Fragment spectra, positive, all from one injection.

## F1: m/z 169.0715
53.0134 20 C2HN2+
53.9980 40 C2NO+
54.0220 3
55.0003 6
55.0255 3
57.0447 80 C2H5N2+
58.0287 33 C2H4NO+
58.0503 12
58.0650 5 C3H8N+
59.0328 4
59.9826 2
67.0292 100 C3H3N2+
68.0360 4
70.0658 5 C4H8N+ (loss of C2HN3O2)
83.0249 6 C3H3N2O+ (loss of C3H6N2O)
84.0561 3
90.9019 5
140.0442 3
Result: The ion is C6H9N4O2+. RT = 30 s

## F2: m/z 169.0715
53.0140 14 C2HN2+
53.9976 73 C2NO+
54.0229 4
55.0025 4
55.0308 5
56.0525 6
57.0448 100 C2H5N2+
58.0329 3
58.0483 5
59.0386 5
62.9263 3
65.0380 4
67.0286 83 C3H3N2+
68.0358 10
70.0646 3
71.0513 4
71.0719 2
83.0230 5 C3H3N2O+ (loss of C3H6N2O)
84.0532 10
90.9059 10
111.0183 2
142.0636 5
Result: The ion is C6H9N4O2+. RT = 33 s

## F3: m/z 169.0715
53.0135 23 C2HN2+
53.9972 100 C2NO+
55.0000 7
57.0450 80 C2H5N2+
58.0287 17 C2H4NO+
58.0497 9
67.0289 82 C3H3N2+
68.0347 25
68.9834 3
69.0390 3
70.0623 7
83.0240 3
90.9015 6
91.0827 2
92.9002 3
Result: The ion is C6H9N4O2+. RT = 29 s

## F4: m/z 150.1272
51.0231 9 C4H3+ (loss of C6H13N)
53.0388 36 C4H5+ (loss of C6H11N)
53.9970 13
54.0323 5 C3H4N+ (loss of C7H12)
55.0333 3
57.0422 11
72.9366 7
78.0368 4
80.0490 100 C5H6N+ (loss of C5H10)
81.0528 9
95.0726 3
Result: The ion is C10H16N+. Likely class: Pyridines and derivatives. RT = 45 s.
Candidates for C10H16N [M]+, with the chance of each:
1-pentylpyridin-1-ium, CCCCC[n+]1ccccc1 0.10
1-pentan-3-ylpyridin-1-ium, CCC(CC)[n+]1ccccc1 0.04
1-(2-methylbutyl)pyridin-1-ium, CCC(C)C[n+]1ccccc1 0.03
other 0.83

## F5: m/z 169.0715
53.9972 69 C2NO+
55.9348 14
56.0509 3
57.0449 37 C2H5N2+
58.0277 4 C2H4NO+
58.0644 11 C3H8N+
63.0210 4
64.9249 13
67.0293 100 C3H3N2+
68.0254 11
72.0834 11
87.9099 5
90.9018 47
92.9025 21
110.0860 3
113.0748 8
116.0464 10 C3H6N3O2+ (loss of C3H3N)
130.0592 9
155.0705 6
Result: The ion is C6H9N4O2+. RT = 26 s

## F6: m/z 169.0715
53.0121 12 C2HN2+
53.9972 41 C2NO+
54.0193 3
54.9993 4
55.0277 7 C2H3N2+
55.0538 5 C4H7+
57.0443 40 C2H5N2+
58.0285 8 C2H4NO+
58.0478 3
67.0286 100 C3H3N2+
77.0347 3
83.0227 3
84.0538 5
90.9001 4
Result: The ion is C6H9N4O2+. RT = 31 s

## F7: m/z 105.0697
50.0144 9
51.0220 100 C4H3+ (loss of C4H6)
52.0250 12
63.0186 3
74.0132 3
77.0379 31 C6H5+ (loss of C2H4)
Result: The ion is C8H9+. RT = 38 s

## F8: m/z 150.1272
53.0380 43 C4H5+ (loss of C6H11N)
53.9961 7
54.0419 11
78.0338 9 C5H4N+ (loss of C5H12)
80.0496 100 C5H6N+ (loss of C5H10)
81.0529 7
83.0234 5
100.9402 4
Result: The ion is C10H16N+. RT = 44 s.
Candidates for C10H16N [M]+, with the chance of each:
1-pentylpyridin-1-ium, CCCCC[n+]1ccccc1 0.15
1-pentan-3-ylpyridin-1-ium, CCC(CC)[n+]1ccccc1 0.05
1-(2-methylbutyl)pyridin-1-ium, CCC(C)C[n+]1ccccc1 0.04
other 0.76

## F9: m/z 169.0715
53.0128 3
53.9979 100 C2NO+
54.0219 4
54.9998 3
55.0280 23 C2H3N2+
57.0450 91 C2H5N2+
58.0272 20
58.0631 3
67.0287 92 C3H3N2+
68.0352 28
70.0657 8 C4H8N+ (loss of C2HN3O2)
90.9013 2
154.0558 5
Result: The ion is C6H9N4O2+. RT = 32 s

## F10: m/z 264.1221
80.0470 13
91.0536 17 C7H7+
105.0559 12 C4H9O3+
106.0644 59 C7H8N+
108.0437 33 C6H6NO+
118.0642 15 C8H8N+
132.0412 13
133.0499 10 C5H9O4+
144.0806 11 C10H10N+
145.0805 8
146.0949 28 C10H12N+
147.1035 100
148.1092 16
150.0508 15
151.0604 24
152.0639 13
172.0744 15 C11H10NO+ (loss of C3H8O3)
174.0887 36
176.0691 20 C10H10NO2+ (loss of C4H8O2)
177.0815 10
192.1005 79 C11H14NO2+ (loss of C3H4O2)
193.1047 15
Result: The ion is C14H18NO4+. RT = 39 s

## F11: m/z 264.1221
79.0549 21 C6H7+
91.0526 10
105.0568 12
106.0645 46 C7H8N+
108.0446 31 C6H6NO+
116.0467 25
117.0693 21 C9H9+
118.0632 18
119.0707 16 C5H11O3+
132.0423 24
132.0794 12 C9H10N+
133.0488 11 C5H9O4+
144.0783 16
146.0972 14 C10H12N+
147.1040 71
148.1062 34
150.0567 12
151.0618 51
174.0924 22 C11H12NO+ (loss of C3H6O3)
176.0672 18
192.1013 100 C11H14NO2+ (loss of C3H4O2)
193.1080 21
Result: The ion is C14H18NO4+. RT = 37 s

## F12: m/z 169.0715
53.0126 36 C2HN2+
53.9974 100 C2NO+
54.0221 7
55.0284 5 C2H3N2+
57.0194 3
57.0452 73 C2H5N2+
58.0274 29
58.0487 10
67.0285 93 C3H3N2+
68.0372 14
69.0186 4
70.9957 5
84.0514 9
86.0949 4
90.9010 7
Result: The ion is C6H9N4O2+. RT = 32 s

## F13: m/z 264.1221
78.0349 23 C5H4N+
79.0531 15 C6H7+
80.0489 21 C5H6N+
99.0659 14
105.0582 25
106.0666 63
108.0440 75 C6H6NO+
116.0499 30 C8H6N+
123.0398 19
131.0766 18
132.0439 21 C8H6NO+
132.0568 20
144.0837 18
146.0940 27
147.1052 100
148.1082 31
150.0579 24
151.0614 69
174.0907 38 C11H12NO+ (loss of C3H6O3)
176.0677 20
192.1031 92 C11H14NO2+ (loss of C3H4O2)
193.1066 27
Result: The ion is C14H18NO4+. RT = 39 s

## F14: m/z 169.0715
53.0118 8
53.9973 80 C2NO+
54.0205 6
55.0026 2
55.0278 3
57.0446 81 C2H5N2+
58.0285 15 C2H4NO+
59.0326 3
67.0289 100 C3H3N2+
68.0322 12
84.0598 2
Result: The ion is C6H9N4O2+. RT = 31 s

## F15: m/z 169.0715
53.0127 14 C2HN2+
53.9974 100 C2NO+
54.0195 4
56.0118 11
57.0450 73 C2H5N2+
58.0273 19
58.0539 19
67.0285 87 C3H3N2+
68.0305 10
68.0394 4
70.0628 4
84.0541 8 C3H6N3+ (loss of C3H3NO2)
90.9041 14
90.9776 12
92.9004 7
93.0571 11
126.0992 8
135.0873 5
143.0587 9
151.1210 9
Result: The ion is C6H9N4O2+. RT = 34 s

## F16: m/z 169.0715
53.0127 12 C2HN2+
53.9971 62 C2NO+
54.0323 11 C3H4N+
55.0308 5
57.0452 82 C2H5N2+
58.0274 7
67.0293 100 C3H3N2+
68.0324 15
83.0265 5
84.0529 2
88.0373 3
90.9022 5
92.8996 7
98.9886 2
117.0531 2
124.0499 3
Result: The ion is C6H9N4O2+. RT = 30 s

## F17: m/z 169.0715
53.0138 12 C2HN2+
53.9983 100 C2NO+
54.9960 5
55.0549 13 C4H7+
57.0455 60 C2H5N2+
58.0300 29 C2H4NO+
58.0576 2
61.0110 3
67.0307 83
68.0378 12
69.9939 5
70.0659 10 C4H8N+ (loss of C2HN3O2)
71.0502 9 C4H7O+ (loss of C2H2N4O)
82.0371 8
90.9039 10
91.0543 3
112.0513 5 C4H6N3O+ (loss of C2H3NO)
Result: The ion is C6H9N4O2+. RT = 32 s

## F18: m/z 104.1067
56.0497 14 C3H6N+ (loss of C2H8O)
58.0656 100 C3H8N+ (loss of C2H6O)
59.0695 13
60.0813 18 C3H10N+ (loss of C2H4O)
Result: The ion is C5H14NO+. Likely class: Organonitrogen compounds. RT = 16 s

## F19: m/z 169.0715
53.0124 22 C2HN2+
53.9967 39 C2NO+
54.9991 4
55.0260 4
56.0468 6
57.0435 77 C2H5N2+
58.0263 19
58.0476 3
67.0283 100 C3H3N2+
68.0365 5
84.0540 7
90.9068 5
Result: The ion is C6H9N4O2+. RT = 31 s

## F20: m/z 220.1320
55.0546 33 C4H7+
77.0389 24 C6H5+
85.0872 15
91.0551 100 C7H7+
92.0495 23 C6H6N+
105.0695 19 C8H9+
117.0567 38
118.0641 48 C8H8N+
120.0799 23 C8H10N+
128.0620 21
129.0693 22 C10H9+ (loss of C3H9NO2)
130.0702 28
131.0710 30
132.0821 64 C9H10N+ (loss of C4H8O2)
133.0868 30
144.0798 76 C10H10N+ (loss of C3H8O2)
146.0980 30
147.0982 21
158.0960 37 C11H12N+ (loss of C2H6O2)
159.1004 22
160.1103 35
174.1241 16
Result: Ion C13H18NO2+, likely [M+H]+ of C13H17NO2; structure open. RT = 43 s.
Candidates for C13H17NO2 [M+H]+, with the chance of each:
alminoprofen, C=C(C)CNc1ccc(C(C)C(=O)O)cc1 0.23
other 0.77

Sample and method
Study organism: Marine sponges, algae and tunicates
Study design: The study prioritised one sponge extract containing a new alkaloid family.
Extract: n-BuOH partition of EtOH extract
Method: UPLC-QTOF MS/MS, Agilent 6545
Material: marine sponge n-BuOH extract
Study: Marine Specimens Lab
